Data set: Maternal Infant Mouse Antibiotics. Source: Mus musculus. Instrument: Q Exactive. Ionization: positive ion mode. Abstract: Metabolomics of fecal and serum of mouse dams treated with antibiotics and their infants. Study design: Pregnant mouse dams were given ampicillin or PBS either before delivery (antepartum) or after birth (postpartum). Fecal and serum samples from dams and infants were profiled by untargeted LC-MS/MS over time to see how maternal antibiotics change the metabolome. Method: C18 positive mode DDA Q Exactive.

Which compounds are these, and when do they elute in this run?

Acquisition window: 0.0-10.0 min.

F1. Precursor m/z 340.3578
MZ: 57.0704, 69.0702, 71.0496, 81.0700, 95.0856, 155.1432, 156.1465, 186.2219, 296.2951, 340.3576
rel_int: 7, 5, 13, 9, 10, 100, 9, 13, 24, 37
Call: The ion is C22H46NO+. (p = 0.99). Observed at 5.0 min.
Assigned peaks: 57.0704 C4H9+; 69.0702 C5H9+; 71.0496 C4H7O+; 81.0700 C6H9+; 95.0856 C7H11+; 155.1432 C10H19O+; 186.2219 C12H28N+; 296.2951 C19H38NO+ (loss of C3H8); 340.3576 C22H46NO+ (precursor)

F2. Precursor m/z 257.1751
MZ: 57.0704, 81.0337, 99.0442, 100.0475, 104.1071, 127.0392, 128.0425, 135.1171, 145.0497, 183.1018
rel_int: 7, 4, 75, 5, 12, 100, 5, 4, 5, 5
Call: Likely formula C14H24O4 ([M+H]+, ion C14H25O4+). (p = 0.97). Observed at 5.5 min.
Assigned peaks: 57.0704 C4H9+; 99.0442 C5H7O2+; 127.0392 C6H7O3+; 145.0497 C6H9O4+; 183.1018 C10H15O3+ (loss of C4H10O)

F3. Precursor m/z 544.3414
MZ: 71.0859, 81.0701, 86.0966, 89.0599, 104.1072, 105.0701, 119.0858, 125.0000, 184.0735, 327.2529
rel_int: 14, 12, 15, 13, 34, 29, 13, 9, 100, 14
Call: LPC 20:4, C28H50NO7P, [M+H]+; lysophosphatidylcholine by its class-specific fragments. Observed at 4.9 min.
Assigned peaks: 71.0859 C5H11+; 81.0701 C6H9+; 86.0966 C5H12N+; 104.1072 C5H14NO+; 105.0701 C8H9+; 119.0858 C9H11+; 125.0000 C2H6O4P+; 184.0735 C5H15NO4P+; 327.2529 C19H35O4+

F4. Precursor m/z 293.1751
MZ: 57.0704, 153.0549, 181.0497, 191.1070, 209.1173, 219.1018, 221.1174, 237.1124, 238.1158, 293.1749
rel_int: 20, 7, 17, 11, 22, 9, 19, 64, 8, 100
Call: Likely formula C17H24O4 ([M+H]+, ion C17H25O4+). (p = 0.95). Observed at 4.4 min.
Assigned peaks: 57.0704 C4H9+; 153.0549 C8H9O3+; 181.0497 C9H9O4+; 191.1070 C12H15O2+; 209.1173 C12H17O3+ (loss of C5H8O); 219.1018 C13H15O3+ (loss of C4H10O); 221.1174 C13H17O3+ (loss of C4H8O); 237.1124 C13H17O4+ (loss of C4H8); 293.1749 C17H25O4+ (precursor)

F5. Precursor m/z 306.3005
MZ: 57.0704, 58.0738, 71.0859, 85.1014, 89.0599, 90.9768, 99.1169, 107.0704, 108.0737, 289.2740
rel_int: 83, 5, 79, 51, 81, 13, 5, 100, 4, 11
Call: Likely formula C17H36O3 ([M+NH4]+, ion C17H40NO3+). Class: Organooxygen compounds. (p = 0.98). Observed at 6.0 min.
Ranked candidates for C17H36O3 [M+NH4]+: 2-(2-tridecoxyethoxy)ethanol, CCCCCCCCCCCCCOCCOCCO, p=0.17; none of these, p=0.83
Assigned peaks: 57.0704 C4H9+; 71.0859 C5H11+; 85.1014 C6H13+; 99.1169 C7H15+; 107.0704 C4H11O3+; 289.2740 C17H37O3+ (loss of NH3)

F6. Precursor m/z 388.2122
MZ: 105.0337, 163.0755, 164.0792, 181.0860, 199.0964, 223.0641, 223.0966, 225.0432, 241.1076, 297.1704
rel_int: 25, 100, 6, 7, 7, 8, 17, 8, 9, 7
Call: The ion is C22H30NO5+. (p = 1.00). Observed at 5.4 min.
Assigned peaks: 105.0337 C7H5O+; 163.0755 C10H11O2+; 181.0860 C10H13O3+; 199.0964 C10H15O4+; 223.0966 C12H15O4+; 241.1076 C12H17O5+; 297.1704 C16H25O5+ (loss of C6H5N)

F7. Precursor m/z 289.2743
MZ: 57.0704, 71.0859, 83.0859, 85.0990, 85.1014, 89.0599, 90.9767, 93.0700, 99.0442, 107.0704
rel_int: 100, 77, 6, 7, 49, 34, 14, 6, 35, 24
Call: Likely formula C17H36O3 ([M+H]+, ion C17H37O3+). Class: Organooxygen compounds. (p = 0.94). Observed at 5.5 min.
Ranked candidates for C17H36O3 [M+H]+: 2-(2-tridecoxyethoxy)ethanol, CCCCCCCCCCCCCOCCOCCO, p=0.49; 2-[2-(11-methyldodecoxy)ethoxy]ethanol, CC(C)CCCCCCCCCCOCCOCCO, p=0.06; CCC(C)CCCCCCCCCOCCOCCO (in silico), p=0.03; none of these, p=0.42
Assigned peaks: 57.0704 C4H9+; 71.0859 C5H11+; 83.0859 C6H11+; 85.1014 C6H13+; 93.0700 C7H9+; 107.0704 C4H11O3+

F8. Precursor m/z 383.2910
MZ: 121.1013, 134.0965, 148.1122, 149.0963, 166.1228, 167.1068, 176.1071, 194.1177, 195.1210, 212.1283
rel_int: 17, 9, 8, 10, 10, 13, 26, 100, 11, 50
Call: Likely formula C21H35NO4 ([M+NH4]+, ion C21H39N2O4+). (p = 0.98). Observed at 5.6 min.
Assigned peaks: 121.1013 C9H13+; 134.0965 C9H12N+; 148.1122 C10H14N+; 149.0963 C10H13O+; 166.1228 C10H16NO+; 167.1068 C10H15O2+; 176.1071 C11H14NO+; 194.1177 C11H16NO2+; 212.1283 C11H18NO3+

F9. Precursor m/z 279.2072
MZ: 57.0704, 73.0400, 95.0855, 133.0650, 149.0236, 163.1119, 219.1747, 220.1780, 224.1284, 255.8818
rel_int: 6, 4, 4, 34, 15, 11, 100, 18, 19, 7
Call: Likely formula C16H26N2O2 ([M+H]+, ion C16H27N2O2+). Class: Benzene and substituted derivatives. (p = 0.97). Observed at 5.0 min.
Ranked candidates for C16H26N2O2 [M+H]+: (3,5-ditert-butyl-4-hydroxyphenyl)methylurea, CC(C)(C)c1cc(CNC(N)=O)cc(C(C)(C)C)c1O, p=0.33; CN(Cc1cc(C(C)(C)C)c(O)c(C(C)(C)C)c1)N=O (in silico), p=0.05; none of these, p=0.62
Assigned peaks: 57.0704 C4H9+; 73.0400 C2H5N2O+; 133.0650 C9H9O+; 163.1119 C11H15O+; 219.1747 C15H23O+ (loss of CH4N2O)

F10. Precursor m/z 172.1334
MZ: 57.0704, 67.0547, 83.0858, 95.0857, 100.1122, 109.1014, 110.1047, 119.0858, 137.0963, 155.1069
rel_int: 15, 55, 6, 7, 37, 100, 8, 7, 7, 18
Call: Level 3: related to FA 9:2, with +H3N (+17.0265 Da). That gives C9H18NO2+. The formula is firmer than the structure. Observed at 5.8 min.
Assigned peaks: 57.0704 C4H9+; 67.0547 C5H7+; 83.0858 C6H11+ (loss of C3H7NO2); 95.0857 C7H11+ (loss of C2H7NO2); 100.1122 C6H14N+ (loss of C3H4O2); 109.1014 C8H13+ (loss of CH5NO2); 119.0858 C9H11+ (loss of 2 H2O + NH3); 137.0963 C9H13O+ (loss of H2O + NH3); 155.1069 C9H15O2+ (loss of NH3)

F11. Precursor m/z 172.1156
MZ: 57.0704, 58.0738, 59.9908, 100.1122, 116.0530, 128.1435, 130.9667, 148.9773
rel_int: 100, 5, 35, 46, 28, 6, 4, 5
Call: Likely formula C9H17NS ([M+H]+, ion C9H18NS+). Class: Isothiocyanates. (p = 0.98). Observed at 5.9 min.
Ranked candidates for C9H17NS [M+H]+: 2-isothiocyanato-2,4,4-trimethylpentane, CC(C)(C)CC(C)(C)N=C=S, p=0.11; CC(C)CCCCCN=C=S (in silico), p=0.05; 1-isothiocyanato-2,4,4-trimethylpentane, CC(CN=C=S)CC(C)(C)C, p=0.05; none of these, p=0.79
Assigned peaks: 57.0704 C4H9+; 59.9908 CH2NS+; 100.1122 C6H14N+ (loss of C3H4S); 116.0530 C5H10NS+ (loss of C4H8); 128.1435 C8H18N+ (loss of CS)

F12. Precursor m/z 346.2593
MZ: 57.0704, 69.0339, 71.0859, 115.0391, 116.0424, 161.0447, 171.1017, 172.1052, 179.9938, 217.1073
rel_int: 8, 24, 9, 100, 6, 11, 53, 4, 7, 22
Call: The ion is C18H36NO5+. (p = 0.98). Observed at 6.0 min.
Assigned peaks: 57.0704 C4H9+; 69.0339 C4H5O+; 71.0859 C5H11+; 115.0391 C5H7O3+; 161.0447 C6H9O5+; 171.1017 C9H15O3+; 217.1073 C10H17O5+

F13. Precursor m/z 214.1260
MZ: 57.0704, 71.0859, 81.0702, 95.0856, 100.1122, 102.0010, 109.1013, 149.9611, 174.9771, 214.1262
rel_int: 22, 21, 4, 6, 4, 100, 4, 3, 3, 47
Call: Octhilinone, CCCCCCCCn1sccc1=O; C11H19NOS, [M+H]+. No standard was run. (p = 0.92). Observed at 4.4 min.
Ranked candidates for C11H19NOS [M+H]+: Octhilinone, CCCCCCCCn1sccc1=O, p=0.92; none of these, p=0.08
Assigned peaks: 57.0704 C4H9+ from *CCCC; 71.0859 C5H11+ from *CCCCC; 95.0856 C7H11+; 102.0010 C3H4NOS+; 214.1262 C11H20NOS+ (precursor)

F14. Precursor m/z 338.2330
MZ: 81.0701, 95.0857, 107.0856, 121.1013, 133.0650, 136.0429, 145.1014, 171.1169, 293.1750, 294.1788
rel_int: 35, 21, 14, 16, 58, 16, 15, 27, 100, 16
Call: The ion is C19H32NO4+. (p = 0.99). Observed at 4.5 min.
Assigned peaks: 81.0701 C6H9+; 95.0857 C7H11+; 107.0856 C8H11+; 121.1013 C9H13+; 133.0650 C9H9O+; 145.1014 C11H13+; 171.1169 C13H15+; 293.1750 C17H25O4+ (loss of C2H7N)

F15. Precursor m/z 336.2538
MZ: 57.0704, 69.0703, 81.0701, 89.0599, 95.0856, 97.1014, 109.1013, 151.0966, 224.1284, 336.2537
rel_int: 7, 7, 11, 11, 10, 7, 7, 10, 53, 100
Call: The ion is C20H34NO3+. (p = 0.99). Observed at 5.9 min.
Assigned peaks: 57.0704 C4H9+; 69.0703 C5H9+; 81.0701 C6H9+; 95.0856 C7H11+; 97.1014 C7H13+; 109.1013 C8H13+; 224.1284 C12H18NO3+; 336.2537 C20H34NO3+ (precursor)

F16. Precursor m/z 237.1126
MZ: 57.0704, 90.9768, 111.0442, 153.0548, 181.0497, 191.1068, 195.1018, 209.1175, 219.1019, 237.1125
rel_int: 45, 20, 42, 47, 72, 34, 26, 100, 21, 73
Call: The ion is C13H17O4+. (p = 0.99). Observed at 5.4 min.
Assigned peaks: 57.0704 C4H9+; 111.0442 C6H7O2+; 153.0548 C8H9O3+ (loss of C5H8O); 181.0497 C9H9O4+ (loss of C4H8); 191.1068 C12H15O2+ (loss of CH2O2); 195.1018 C11H15O3+ (loss of C2H2O); 209.1175 C12H17O3+ (loss of CO); 219.1019 C13H15O3+ (loss of H2O); 237.1125 C13H17O4+ (precursor)

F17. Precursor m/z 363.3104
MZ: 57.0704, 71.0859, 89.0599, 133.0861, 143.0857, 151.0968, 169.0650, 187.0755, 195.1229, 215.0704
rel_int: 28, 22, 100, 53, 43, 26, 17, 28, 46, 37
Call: Likely formula C20H42O5 ([M+H]+, ion C20H43O5+). (p = 0.97). Observed at 5.7 min.
Ranked candidates for C20H42O5 [M+H]+: 3,6,9,12-Tetraoxatetracosan-1-ol, CCCCCCCCCCCCOCCOCCOCCOCCO, p=0.21; none of these, p=0.79
Assigned peaks: 57.0704 C4H9+; 71.0859 C5H11+; 151.0968 C6H15O4+; 195.1229 C8H19O5+

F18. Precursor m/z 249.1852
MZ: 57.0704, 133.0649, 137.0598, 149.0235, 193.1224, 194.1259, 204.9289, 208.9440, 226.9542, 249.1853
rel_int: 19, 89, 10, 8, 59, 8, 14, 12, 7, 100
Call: Likely formula C16H24O2 ([M+H]+, ion C16H25O2+). (p = 0.94). Observed at 5.0 min.
Ranked candidates for C16H24O2 [M+H]+: 3',5'-Bis(tert-butyl)-4'-hydroxyacetophenone, CC(=O)c1cc(C(C)(C)C)c(O)c(C(C)(C)C)c1, p=0.17; 1-(3,5-dibutyl-4-hydroxyphenyl)ethanone, CCCCc1cc(C(C)=O)cc(CCCC)c1O, p=0.05; none of these, p=0.78
Assigned peaks: 57.0704 C4H9+; 133.0649 C9H9O+; 137.0598 C8H9O2+; 193.1224 C12H17O2+ (loss of C4H8); 249.1853 C16H25O2+ (precursor)

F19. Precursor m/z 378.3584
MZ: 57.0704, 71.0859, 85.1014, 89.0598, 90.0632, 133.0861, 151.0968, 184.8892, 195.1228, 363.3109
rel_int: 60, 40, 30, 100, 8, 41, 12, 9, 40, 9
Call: Likely formula C21H44O4 ([M+NH4]+, ion C21H48NO4+). Class: Organooxygen compounds. (p = 0.90). Observed at 5.6 min.
Ranked candidates for C21H44O4 [M+NH4]+: 2-[2-(2-pentadecoxyethoxy)ethoxy]ethanol, CCCCCCCCCCCCCCCOCCOCCOCCO, p=0.51; none of these, p=0.49
Assigned peaks: 57.0704 C4H9+; 71.0859 C5H11+; 85.1014 C6H13+; 151.0968 C6H15O4+

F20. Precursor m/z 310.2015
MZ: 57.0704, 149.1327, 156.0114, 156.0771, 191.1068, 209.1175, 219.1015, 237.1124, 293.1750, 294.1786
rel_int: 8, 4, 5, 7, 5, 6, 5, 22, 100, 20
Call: Likely formula C17H24O4 ([M+NH4]+, ion C17H28NO4+). (p = 0.96). Observed at 4.9 min.
Assigned peaks: 57.0704 C4H9+; 149.1327 C11H17+; 191.1068 C12H15O2+; 209.1175 C12H17O3+; 237.1124 C13H17O4+ (loss of C4H11N); 293.1750 C17H25O4+ (loss of NH3)

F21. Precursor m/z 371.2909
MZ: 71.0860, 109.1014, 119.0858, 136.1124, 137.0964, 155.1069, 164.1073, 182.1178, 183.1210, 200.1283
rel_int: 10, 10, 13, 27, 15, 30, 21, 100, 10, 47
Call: Likely formula C20H35NO4 ([M+NH4]+, ion C20H39N2O4+). Class: Fatty Acyls. (p = 0.97). Observed at 5.4 min.
Assigned peaks: 71.0860 C5H11+; 109.1014 C8H13+; 119.0858 C9H11+; 136.1124 C9H14N+; 137.0964 C9H13O+; 155.1069 C9H15O2+; 164.1073 C10H14NO+; 182.1178 C10H16NO2+; 200.1283 C10H18NO3+

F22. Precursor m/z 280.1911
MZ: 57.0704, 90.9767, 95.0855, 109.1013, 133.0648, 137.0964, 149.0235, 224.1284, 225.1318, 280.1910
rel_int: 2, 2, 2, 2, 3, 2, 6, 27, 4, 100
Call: The ion is C16H26NO3+. (p = 0.99). Observed at 5.2 min.
Assigned peaks: 57.0704 C4H9+; 95.0855 C7H11+; 109.1013 C8H13+; 133.0648 C9H9O+; 137.0964 C9H13O+; 149.0235 C8H5O3+; 224.1284 C12H18NO3+ (loss of C4H8); 280.1910 C16H26NO3+ (precursor)

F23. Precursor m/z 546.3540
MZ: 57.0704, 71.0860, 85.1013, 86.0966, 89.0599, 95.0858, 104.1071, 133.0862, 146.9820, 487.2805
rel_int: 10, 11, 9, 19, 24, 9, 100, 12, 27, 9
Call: [M+Na]+ of C26H54NO7P. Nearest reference: LPC 18:0; the fit is partial. Observed at 5.5 min.
Assigned peaks: 57.0704 C4H9+; 71.0860 C5H11+; 85.1013 C6H13+; 86.0966 C5H12N+; 95.0858 C7H11+; 104.1071 C5H14NO+; 146.9820 C2H5NaO4P+; 487.2805 C23H45NaO7P+ (loss of C3H9N)

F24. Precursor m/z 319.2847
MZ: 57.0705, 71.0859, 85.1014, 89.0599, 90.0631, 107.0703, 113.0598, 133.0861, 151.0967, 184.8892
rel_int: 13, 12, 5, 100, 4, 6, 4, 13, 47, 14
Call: Neutral formula C18H38O4 ([M+H]+); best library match Triethylene Glycol Monododecyl Ether, SMILES CCCCCCCCCCCCOCCOCCOCCO. Chain isomers are possible. Observed at 5.7 min.
Assigned peaks: 57.0705 C4H9+; 71.0859 C5H11+; 85.1014 C6H13+; 107.0703 C4H11O3+; 151.0967 C6H15O4+

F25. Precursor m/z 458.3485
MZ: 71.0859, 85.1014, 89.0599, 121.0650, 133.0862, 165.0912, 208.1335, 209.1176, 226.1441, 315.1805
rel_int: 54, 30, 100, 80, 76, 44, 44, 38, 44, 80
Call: The ion is C25H48NO6+. (p = 1.00). Observed at 5.6 min.
Assigned peaks: 71.0859 C5H11+; 85.1014 C6H13+; 121.0650 C8H9O+; 165.0912 C10H13O2+; 208.1335 C12H18NO2+; 209.1176 C12H17O3+; 226.1441 C12H20NO3+; 315.1805 C16H27O6+

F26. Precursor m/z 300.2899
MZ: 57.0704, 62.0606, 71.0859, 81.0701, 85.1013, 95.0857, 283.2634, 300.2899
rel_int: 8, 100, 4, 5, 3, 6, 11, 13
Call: Putatively Palmitoylethanolamide (C18H37NO2, [M+H]+): CCCCCCCCCCCCCCCC(=O)NCCO Lipid shorthand: NAE 16:0. Chain, branch and double-bond positions are not determined. Observed at 5.9 min.
Assigned peaks: 57.0704 C4H9+; 62.0606 C2H8NO+; 71.0859 C5H11+; 81.0701 C6H9+; 85.1013 C6H13+; 95.0857 C7H11+; 283.2634 C18H35O2+ (loss of NH3); 300.2899 C18H38NO2+ (precursor)

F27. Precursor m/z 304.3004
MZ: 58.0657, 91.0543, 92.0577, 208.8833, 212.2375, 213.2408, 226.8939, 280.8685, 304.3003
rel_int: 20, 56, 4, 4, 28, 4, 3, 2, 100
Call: Benzododecinium, CCCCCCCCCCCC[N+](C)(C)Cc1ccccc1 or a close isomer (C21H38N, [M]+). (p = 0.96). Observed at 4.9 min.
Ranked candidates for C21H38N [M]+: Benzododecinium, CCCCCCCCCCCC[N+](C)(C)Cc1ccccc1, p=0.96; none of these, p=0.04
Assigned peaks: 58.0657 C3H8N+; 91.0543 C7H7+; 212.2375 C14H30N+ (loss of C7H8); 304.3003 C21H38N+ (precursor)

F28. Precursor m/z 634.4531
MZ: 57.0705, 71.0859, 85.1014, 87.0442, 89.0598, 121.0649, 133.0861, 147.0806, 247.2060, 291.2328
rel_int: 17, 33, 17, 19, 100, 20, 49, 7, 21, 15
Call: Level 3: C33H60O10 | [M+NH4]+ | Nonoxynol-9 or isomer | CCCCCCCCCc1ccc(OCCOCCOCCOCCOCCOCCOCCOCCOCCO)cc1. Observed at 5.5 min.
Assigned peaks: 57.0705 C4H9+; 71.0859 C5H11+; 85.1014 C6H13+; 87.0442 C4H7O2+; 89.0598 C4H9O2+; 121.0649 C8H9O+; 133.0861 C6H13O3+; 147.0806 C10H11O+; 247.2060 C17H27O+; 291.2328 C19H31O2+

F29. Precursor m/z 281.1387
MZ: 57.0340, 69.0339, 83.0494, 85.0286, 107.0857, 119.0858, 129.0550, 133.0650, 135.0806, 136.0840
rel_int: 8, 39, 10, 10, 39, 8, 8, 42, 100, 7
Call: The ion is C15H21O5+. (p = 0.99). Observed at 4.6 min.
Assigned peaks: 57.0340 C3H5O+; 69.0339 C4H5O+; 83.0494 C5H7O+; 85.0286 C4H5O2+; 107.0857 C8H11+; 119.0858 C9H11+; 129.0550 C6H9O3+; 133.0650 C9H9O+; 135.0806 C9H11O+

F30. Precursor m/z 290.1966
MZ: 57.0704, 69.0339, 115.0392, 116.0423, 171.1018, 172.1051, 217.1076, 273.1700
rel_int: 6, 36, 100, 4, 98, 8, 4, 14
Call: The ion is C14H28NO5+. (p = 1.00). Observed at 4.8 min.
Assigned peaks: 57.0704 C4H9+; 69.0339 C4H5O+; 115.0392 C5H7O3+; 171.1018 C9H15O3+; 273.1700 C14H25O5+ (loss of NH3)

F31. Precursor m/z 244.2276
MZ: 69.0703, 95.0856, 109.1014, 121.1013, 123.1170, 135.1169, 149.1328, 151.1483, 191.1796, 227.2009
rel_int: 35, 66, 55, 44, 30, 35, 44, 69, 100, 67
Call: The ion is C14H30NO2+. (p = 1.00). Observed at 4.6 min.
Assigned peaks: 69.0703 C5H9+; 95.0856 C7H11+; 109.1014 C8H13+; 121.1013 C9H13+; 123.1170 C9H15+; 149.1328 C11H17+ (loss of C3H13NO2); 151.1483 C11H19+ (loss of C3H11NO2); 191.1796 C14H23+ (loss of 2 H2O + NH3); 227.2009 C14H27O2+ (loss of NH3)
